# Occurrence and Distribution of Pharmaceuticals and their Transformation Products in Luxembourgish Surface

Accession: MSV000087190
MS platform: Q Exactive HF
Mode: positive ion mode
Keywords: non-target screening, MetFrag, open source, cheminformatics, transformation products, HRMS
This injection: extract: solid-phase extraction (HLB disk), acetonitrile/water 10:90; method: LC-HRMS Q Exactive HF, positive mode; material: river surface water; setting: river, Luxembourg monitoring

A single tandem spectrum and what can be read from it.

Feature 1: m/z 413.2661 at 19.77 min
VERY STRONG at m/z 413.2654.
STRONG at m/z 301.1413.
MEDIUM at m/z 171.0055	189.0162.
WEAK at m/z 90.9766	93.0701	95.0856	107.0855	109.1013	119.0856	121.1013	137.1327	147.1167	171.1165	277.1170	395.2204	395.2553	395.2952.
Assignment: Diisooctyl phthalate, CC(C)CCCCCOC(=O)c1ccccc1C(=O)OCCCCCC(C)C or a close isomer (C24H38O4, [M+Na]+). Likely class: Benzene and substituted derivatives. Confidence 0.92.
Annotated peaks: 413.2654 C24H38NaO4+ precursor | 395.2553 C24H36NaO3+ loss of H2O | 301.1413 C16H22NaO4+ loss of C8H16 | 189.0162 C8H6NaO4+ | 171.1165 C13H15+ | 147.1167 C11H15+ | 137.1327 C10H17+ | 121.1013 C9H13+ | 119.0856 C9H11+ | 109.1013 C8H13+ | 107.0855 C8H11+ | 95.0856 C7H11+ | 93.0701 C7H9+
Ranked candidates for C24H38O4 [M+Na]+: Diisooctyl phthalate, CC(C)CCCCCOC(=O)c1ccccc1C(=O)OCCCCCC(C)C (46%) | Dioctyl Phthalate, CCCCCCCCOC(=O)c1ccccc1C(=O)OCCCCCCCC (18%) | bis(2,5-dimethylhexyl) benzene-1,2-dicarboxylate, CC(C)CCC(C)COC(=O)c1ccccc1C(=O)OCC(C)CCC(C)C (3%) | none of these (33%)
